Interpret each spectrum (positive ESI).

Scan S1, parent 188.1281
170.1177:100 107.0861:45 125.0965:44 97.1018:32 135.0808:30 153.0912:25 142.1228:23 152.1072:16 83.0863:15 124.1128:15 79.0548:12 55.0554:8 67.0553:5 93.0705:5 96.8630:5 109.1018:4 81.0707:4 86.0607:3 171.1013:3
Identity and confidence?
Composition C9H18NO3+; not identified further. Likely class: Fatty Acyls. Estimated probability 1.00.
Peak assignments: 170.1177 C9H16NO2+ | 153.0912 C9H13O2+ | 152.1072 C9H14NO+ | 142.1228 C8H16NO+ | 135.0808 C9H11O+ | 125.0965 C8H13O+ | 124.1128 C8H14N+ | 107.0861 C8H11+ | 97.1018 C7H13+ | 93.0705 C7H9+ | 83.0863 C6H11+ | 79.0548 C6H7+ | 67.0553 C5H7+ | 55.0554 C4H7+

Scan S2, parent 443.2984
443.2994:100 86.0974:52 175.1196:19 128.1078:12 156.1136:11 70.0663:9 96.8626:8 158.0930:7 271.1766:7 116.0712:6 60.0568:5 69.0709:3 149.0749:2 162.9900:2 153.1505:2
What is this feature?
Likely formula C20H38N6O5 ([M+H]+, ion C20H39N6O5+). Estimated probability 0.97.
Ranked candidates for C20H38N6O5 [M+H]+: 0.30 Leupeptin acid, CC(=O)NC(CC(C)C)C(=O)NC(CC(C)C)C(=O)NC(CCCN=C(N)N)C(=O)O | 0.70 other
Peak assignments: 443.2994 C20H39N6O5+ precursor | 175.1196 C6H15N4O2+ | 158.0930 C6H12N3O2+ | 156.1136 C7H14N3O+ | 128.1078 C7H14NO+ | 116.0712 C5H10NO2+ | 86.0974 C5H12N+ | 70.0663 C4H8N+ | 69.0709 C5H9+

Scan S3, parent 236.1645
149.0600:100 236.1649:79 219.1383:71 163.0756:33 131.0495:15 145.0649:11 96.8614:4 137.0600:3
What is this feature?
Composition C14H22NO2+; not identified further. Likely class: Tetrahydroisoquinolines. Estimated probability 1.00.
Peak assignments: 236.1649 C14H22NO2+ precursor | 219.1383 C14H19O2+ | 163.0756 C10H11O2+ | 149.0600 C9H9O2+

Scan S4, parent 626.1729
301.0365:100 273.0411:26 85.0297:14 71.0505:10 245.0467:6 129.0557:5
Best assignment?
Likely formula C27H28O16 ([M+NH4]+, ion C27H32NO16+). Estimated probability 0.96.
Peak assignments: 301.0365 C15H9O7+ | 273.0411 C14H9O6+ | 245.0467 C13H9O5+ | 129.0557 C6H9O3+ | 85.0297 C4H5O2+ | 71.0505 C4H7O+

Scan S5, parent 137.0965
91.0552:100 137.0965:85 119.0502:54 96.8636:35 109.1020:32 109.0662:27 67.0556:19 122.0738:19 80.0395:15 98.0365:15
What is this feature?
Likely formula C9H12O ([M+H]+, ion C9H13O+). Estimated probability 0.95.
Ranked candidates for C9H12O [M+H]+: 0.30 (Ethoxymethyl)benzene, CCOCc1ccccc1 | 0.17 3-phenyl-1-propanol, OCCCc1ccccc1 | 0.53 other
Peak assignments: 137.0965 C9H13O+ precursor | 122.0738 C8H10O+• | 109.1020 C8H13+ | 109.0662 C7H9O+ | 91.0552 C7H7+

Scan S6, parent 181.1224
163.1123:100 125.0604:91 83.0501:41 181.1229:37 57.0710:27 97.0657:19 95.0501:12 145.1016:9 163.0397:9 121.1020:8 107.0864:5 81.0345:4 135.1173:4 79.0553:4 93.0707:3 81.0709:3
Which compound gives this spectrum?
Composition C11H17O2+; not identified further. Estimated probability 1.00.
Peak assignments: 181.1229 C11H17O2+ precursor | 163.1123 C11H15O+ | 145.1016 C11H13+ | 125.0604 C7H9O2+ | 121.1020 C9H13+ | 107.0864 C8H11+ | 97.0657 C6H9O+ | 95.0501 C6H7O+ | 83.0501 C5H7O+ | 57.0710 C4H9+

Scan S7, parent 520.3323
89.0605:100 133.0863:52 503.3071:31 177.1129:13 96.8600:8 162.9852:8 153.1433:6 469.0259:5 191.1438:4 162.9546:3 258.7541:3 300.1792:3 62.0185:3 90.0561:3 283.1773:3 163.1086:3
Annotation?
[M+NH4]+ of C22H46O12: undecaethylene glycol, OCCOCCOCCOCCOCCOCCOCCOCCOCCOCCOCCO. Estimated probability 0.91.
Ranked candidates for C22H46O12 [M+NH4]+: 0.91 undecaethylene glycol, OCCOCCOCCOCCOCCOCCOCCOCCOCCOCCOCCO | 0.09 other
Peak assignments: 503.3071 C22H47O12+ | 191.1438 C13H19O+ | 177.1129 C8H17O4+ (*CCOCCOCCOCCO) | 133.0863 C6H13O3+ (*CCOCCOCCO) | 89.0605 C4H9O2+ (*CCOCCO)

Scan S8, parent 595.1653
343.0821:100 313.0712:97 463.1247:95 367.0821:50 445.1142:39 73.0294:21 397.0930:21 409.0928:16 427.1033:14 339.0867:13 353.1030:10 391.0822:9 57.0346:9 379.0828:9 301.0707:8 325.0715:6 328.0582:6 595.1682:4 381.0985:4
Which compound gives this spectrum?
Composition C27H31O15+; not identified further. Likely class: Flavonoids. Estimated probability 1.00.
Peak assignments: 595.1682 C27H31O15+ precursor | 463.1247 C22H23O11+ | 445.1142 C22H21O10+ | 427.1033 C22H19O9+ | 397.0930 C21H17O8+ | 367.0821 C20H15O7+ | 353.1030 C20H17O6+ | 343.0821 C18H15O7+ | 339.0867 C19H15O6+ | 325.0715 C18H13O6+ | 313.0712 C17H13O6+ | 73.0294 C3H5O2+ | 57.0346 C3H5O+

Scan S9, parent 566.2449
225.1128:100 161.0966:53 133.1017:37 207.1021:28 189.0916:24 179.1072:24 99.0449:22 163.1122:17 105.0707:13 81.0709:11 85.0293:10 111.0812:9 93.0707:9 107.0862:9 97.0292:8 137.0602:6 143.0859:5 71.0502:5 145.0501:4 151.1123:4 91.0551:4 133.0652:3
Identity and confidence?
Composition C24H40NO14+; not identified further. Estimated probability 0.99.
Peak assignments: 225.1128 C12H17O4+ | 207.1021 C12H15O3+ | 189.0916 C12H13O2+ | 179.1072 C11H15O2+ | 163.1122 C11H15O+ | 161.0966 C11H13O+ | 145.0501 C6H9O4+ | 143.0859 C11H11+ | 137.0602 C8H9O2+ | 133.1017 C10H13+ | 111.0812 C7H11O+ | 107.0862 C8H11+ | 105.0707 C8H9+ | 99.0449 C5H7O2+ | 97.0292 C5H5O2+ | 93.0707 C7H9+ | 85.0293 C4H5O2+ | 81.0709 C6H9+ | 71.0502 C4H7O+

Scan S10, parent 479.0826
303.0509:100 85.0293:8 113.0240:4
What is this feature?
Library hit: Quercetin-3-O-glucuronide; C21H18O13; [M+H]+; O=C(O)C1OC(Oc2c(-c3ccc(O)c(O)c3)oc3cc(O)cc(O)c3c2=O)C(O)C(O)C1O. Regioisomers cannot be ruled out by MS2.
Peak assignments: 303.0509 C15H11O7+ | 113.0240 C5H5O3+ | 85.0293 C4H5O2+

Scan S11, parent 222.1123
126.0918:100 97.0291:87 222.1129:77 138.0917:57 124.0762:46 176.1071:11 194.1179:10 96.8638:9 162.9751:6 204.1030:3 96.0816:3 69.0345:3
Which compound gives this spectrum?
Likely formula C12H15NO3 ([M+H]+, ion C12H16NO3+). Estimated probability 0.77.
Peak assignments: 222.1129 C12H16NO3+ precursor | 194.1179 C11H16NO2+ | 176.1071 C11H14NO+ | 138.0917 C8H12NO+ | 126.0918 C7H12NO+ | 124.0762 C7H10NO+ | 97.0291 C5H5O2+

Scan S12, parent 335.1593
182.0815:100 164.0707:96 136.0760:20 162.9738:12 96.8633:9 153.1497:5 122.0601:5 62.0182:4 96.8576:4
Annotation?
Composition C17H23N2O5+; not identified further. Estimated probability 0.97.
Ranked candidates for C17H22N2O5 [M+H]+: 0.34 CC(=O)c1c(C)[nH]c(C(=O)N2CC3COCCC3(C(=O)O)C2)c1C | 0.66 other
Peak assignments: 182.0815 C9H12NO3+ | 164.0707 C9H10NO2+ | 136.0760 C8H10NO+ | 122.0601 C7H8NO+

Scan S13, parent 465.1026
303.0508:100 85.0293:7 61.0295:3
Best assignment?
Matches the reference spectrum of Hyperoside. Formula C21H20O12, ion [M+H]+, structure c1c(-c2oc3cc(O)cc(O)c3c(=O)c2OC2OC(CO)C(O)C(O)C2O)ccc(O)c1O. Could also be Isoquercitroside (O=c1c(OC2OC(C(O)CO)C(O)C2O)c(-c2ccc(O)c(O)c2)oc2cc(O)cc(O)c12).
Peak assignments: 303.0508 C15H11O7+ | 85.0293 C4H5O2+ | 61.0295 C2H5O2+

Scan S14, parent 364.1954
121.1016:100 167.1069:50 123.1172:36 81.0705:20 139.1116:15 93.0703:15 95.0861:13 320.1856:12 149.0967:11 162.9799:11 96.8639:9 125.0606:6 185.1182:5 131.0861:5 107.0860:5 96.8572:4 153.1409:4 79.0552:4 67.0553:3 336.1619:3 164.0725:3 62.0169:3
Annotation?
Composition C16H30NO8+; not identified further. Estimated probability 1.00.
Peak assignments: 185.1182 C10H17O3+ | 167.1069 C10H15O2+ | 149.0967 C10H13O+ | 139.1116 C9H15O+ | 131.0861 C10H11+ | 125.0606 C7H9O2+ | 123.1172 C9H15+ | 121.1016 C9H13+ | 107.0860 C8H11+ | 95.0861 C7H11+ | 93.0703 C7H9+ | 81.0705 C6H9+

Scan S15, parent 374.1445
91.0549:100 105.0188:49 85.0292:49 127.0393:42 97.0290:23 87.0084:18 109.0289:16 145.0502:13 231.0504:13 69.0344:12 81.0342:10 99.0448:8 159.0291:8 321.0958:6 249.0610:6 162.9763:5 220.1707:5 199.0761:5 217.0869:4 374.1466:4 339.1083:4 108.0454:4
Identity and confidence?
Composition C16H24NO9+; not identified further. Estimated probability 1.00.
Peak assignments: 374.1466 C16H24NO9+ precursor | 249.0610 C9H13O8+ | 231.0504 C9H11O7+ | 217.0869 C13H13O3+ | 199.0761 C13H11O2+ | 159.0291 C6H7O5+ | 145.0502 C6H9O4+ | 127.0393 C6H7O3+ | 109.0289 C6H5O2+ | 105.0188 C3H5O4+ | 99.0448 C5H7O2+ | 97.0290 C5H5O2+ | 91.0549 C7H7+ | 87.0084 C3H3O3+ | 85.0292 C4H5O2+ | 81.0342 C5H5O+ | 69.0344 C4H5O+

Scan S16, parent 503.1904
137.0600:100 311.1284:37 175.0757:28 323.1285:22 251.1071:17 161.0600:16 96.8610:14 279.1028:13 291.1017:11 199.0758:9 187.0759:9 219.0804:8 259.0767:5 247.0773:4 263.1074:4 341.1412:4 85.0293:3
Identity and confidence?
Level 2: Dehydrodiconiferyl alcohol 4-O-beta-D-glucopyranoside | C26H32O11 | [M+H-H2O]+ | O(c1ccc(C2Oc3c(OC)cc(C=CCO)cc3C2CO)cc1OC)C1OC(CO)C(O)C(O)C1O Regioisomers cannot be ruled out by MS2.
Peak assignments: 323.1285 C20H19O4+ | 311.1284 C19H19O4+ | 279.1028 C18H15O3+ | 263.1074 C18H15O2+ | 259.0767 C18H11O2+ | 251.1071 C17H15O2+ | 247.0773 C17H11O2+ | 199.0758 C13H11O2+ | 187.0759 C12H11O2+ | 175.0757 C11H11O2+ | 161.0600 C10H9O2+ | 137.0600 C8H9O2+ | 85.0293 C4H5O2+

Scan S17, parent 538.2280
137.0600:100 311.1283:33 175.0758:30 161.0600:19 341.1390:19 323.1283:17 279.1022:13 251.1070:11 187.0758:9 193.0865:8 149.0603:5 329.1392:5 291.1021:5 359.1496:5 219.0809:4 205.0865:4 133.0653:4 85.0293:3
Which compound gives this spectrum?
Neutral formula C26H32O11 ([M+NH4]+); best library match Dehydrodiconiferyl alcohol 4-O-beta-D-glucopyranoside, SMILES COc1cc(C2Oc3c(OC)cc(C=CCO)cc3C2CO)ccc1OC1OC(CO)C(O)C(O)C1O. Isomers are not excluded.
Peak assignments: 359.1496 C20H23O6+ | 341.1390 C20H21O5+ | 329.1392 C19H21O5+ | 311.1283 C19H19O4+ | 291.1021 C19H15O3+ | 279.1022 C18H15O3+ | 251.1070 C17H15O2+ | 219.0809 C16H11O+ | 205.0865 C12H13O3+ | 193.0865 C11H13O3+ | 187.0758 C12H11O2+ | 175.0758 C11H11O2+ | 161.0600 C10H9O2+ | 149.0603 C9H9O2+ | 137.0600 C8H9O2+ | 133.0653 C9H9O+ | 85.0293 C4H5O2+

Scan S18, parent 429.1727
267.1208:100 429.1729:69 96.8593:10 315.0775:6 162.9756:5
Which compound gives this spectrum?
Likely formula C18H30O10 ([M+Na]+, ion C18H30NaO10+). This ion alone may not settle the call. Estimated probability 0.93.
Peak assignments: 429.1729 C18H30NaO10+ precursor | 267.1208 C12H20NaO5+

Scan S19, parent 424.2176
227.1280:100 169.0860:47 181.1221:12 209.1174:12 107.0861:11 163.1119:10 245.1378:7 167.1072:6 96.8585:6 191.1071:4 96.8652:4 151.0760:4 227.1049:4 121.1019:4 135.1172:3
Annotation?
Likely formula C18H30O10 ([M+NH4]+, ion C18H34NO10+). Estimated probability 0.98.
Peak assignments: 227.1280 C12H19O4+ | 209.1174 C12H17O3+ | 191.1071 C12H15O2+ | 169.0860 C9H13O3+ | 167.1072 C10H15O2+ | 163.1119 C11H15O+ | 107.0861 C8H11+

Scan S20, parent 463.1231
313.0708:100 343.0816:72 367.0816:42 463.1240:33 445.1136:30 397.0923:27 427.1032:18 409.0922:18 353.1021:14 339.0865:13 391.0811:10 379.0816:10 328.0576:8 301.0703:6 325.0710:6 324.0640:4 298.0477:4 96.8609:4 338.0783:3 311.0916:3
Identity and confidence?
C22H22O11, seen as [M+H]+. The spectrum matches Isoscoparin, C1(c2c(O)cc3oc(-c4ccc(O)c(OC)c4)cc(=O)c3c2O)OC(CO)C(O)C(O)C1O (MSI level 2). The isomer Swertiajaponin (COc1cc2oc(-c3ccc(O)c(O)c3)cc(=O)c2c(O)c1C1OC(CO)C(O)C(O)C1O) fits about as well.
Peak assignments: 463.1240 C22H23O11+ precursor | 445.1136 C22H21O10+ | 427.1032 C22H19O9+ | 409.0922 C22H17O8+ | 397.0923 C21H17O8+ | 379.0816 C21H15O7+ | 367.0816 C20H15O7+ | 343.0816 C18H15O7+ | 339.0865 C19H15O6+ | 325.0710 C18H13O6+ | 311.0916 C18H15O5+

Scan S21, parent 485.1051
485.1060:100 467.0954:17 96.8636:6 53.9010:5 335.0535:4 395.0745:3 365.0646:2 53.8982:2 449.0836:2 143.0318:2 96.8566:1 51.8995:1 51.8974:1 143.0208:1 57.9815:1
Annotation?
[M+Na]+ of C22H22O11: Isoscoparin, COc1cc(-c2cc(=O)c3c(O)c(C4OC(CO)C(O)C(O)C4O)c(O)cc3o2)ccc1O, or an isomer much like it. This ion alone may not settle the call. Estimated probability 0.91.
Peak assignments: 485.1060 C22H22NaO11+ precursor | 467.0954 C22H20NaO10+ | 395.0745 C19H16NaO8+ | 365.0646 C18H14NaO7+ | 335.0535 C17H12NaO6+ | 143.0318 C4H8NaO4+

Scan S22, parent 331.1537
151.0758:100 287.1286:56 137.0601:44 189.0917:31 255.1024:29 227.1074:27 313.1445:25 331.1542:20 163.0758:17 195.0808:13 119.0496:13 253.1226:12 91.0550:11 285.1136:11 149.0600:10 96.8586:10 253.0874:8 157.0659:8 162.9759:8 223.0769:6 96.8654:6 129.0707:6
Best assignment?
Composition C19H23O5+; not identified further. Estimated probability 1.00.
Peak assignments: 331.1542 C19H23O5+ precursor | 313.1445 C19H21O4+ | 287.1286 C17H19O4+ | 285.1136 C17H17O4+ | 255.1024 C16H15O3+ | 253.1226 C17H17O2+ | 253.0874 C16H13O3+ | 227.1074 C15H15O2+ | 195.0808 C14H11O+ | 189.0917 C12H13O2+ | 163.0758 C10H11O2+ | 157.0659 C11H9O+ | 151.0758 C9H11O2+ | 149.0600 C9H9O2+ | 137.0601 C8H9O2+ | 129.0707 C10H9+ | 119.0496 C8H7O+ | 91.0550 C7H7+

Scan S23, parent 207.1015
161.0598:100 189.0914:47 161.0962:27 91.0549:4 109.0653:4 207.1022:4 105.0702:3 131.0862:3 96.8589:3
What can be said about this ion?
Likely formula C12H14O3 ([M+H]+, ion C12H15O3+). Likely class: Benzofurans. Estimated probability 0.97.
Ranked candidates for C12H14O3 [M+H]+: 0.38 COc1cc(CCCO)cc2ccoc12 | 0.07 1-(7-methoxy-1-benzofuran-5-yl)propan-2-ol, COc1cc(CC(C)O)cc2ccoc12 | 0.55 other
Peak assignments: 207.1022 C12H15O3+ precursor | 189.0914 C12H13O2+ | 161.0962 C11H13O+ | 161.0598 C10H9O2+ | 109.0653 C7H9O+ | 91.0549 C7H7+

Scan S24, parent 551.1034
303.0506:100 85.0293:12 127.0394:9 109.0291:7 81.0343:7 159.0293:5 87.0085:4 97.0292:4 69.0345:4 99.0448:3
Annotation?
[M+H]+, C24H22O15, OC1C(Oc2c(-c3ccc(O)c(O)c3)oc3cc(O)cc(O)c3c2=O)OC(COC(=O)CC(=O)O)C(O)C1O, Quercetin 3-O-malonylglucoside [level 2] Stereochemistry is not determined.
Peak assignments: 303.0506 C15H11O7+ | 159.0293 C6H7O5+ | 127.0394 C6H7O3+ | 109.0291 C6H5O2+ | 99.0448 C5H7O2+ | 97.0292 C5H5O2+ | 87.0085 C3H3O3+ | 85.0293 C4H5O2+ | 81.0343 C5H5O+ | 69.0345 C4H5O+

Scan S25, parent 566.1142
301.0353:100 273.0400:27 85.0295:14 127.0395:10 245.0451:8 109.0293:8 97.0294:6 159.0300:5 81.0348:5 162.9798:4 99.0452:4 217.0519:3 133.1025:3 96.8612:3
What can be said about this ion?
Likely formula C24H20O15 ([M+NH4]+, ion C24H24NO15+). Estimated probability 0.98.
Ranked candidates for C24H20O15 [M+NH4]+: 0.15 O=C(O)CC(=O)OCC1OC(Oc2cc(O)cc3oc(=O)c4c5cc(O)c(O)cc5oc4c23)C(O)C(O)C1O (in silico) | 0.05 O=C(O)CC(=O)OCC1OC(Oc2cc(O)c3c(c2)oc(=O)c2c4cc(O)c(O)cc4oc32)C(O)C(O)C1O (in silico) | 0.80 other
Peak assignments: 301.0353 C15H9O7+ | 273.0400 C14H9O6+ | 245.0451 C13H9O5+ | 159.0300 C6H7O5+ | 127.0395 C6H7O3+ | 109.0293 C6H5O2+ | 97.0294 C5H5O2+ | 85.0295 C4H5O2+ | 81.0348 C5H5O+
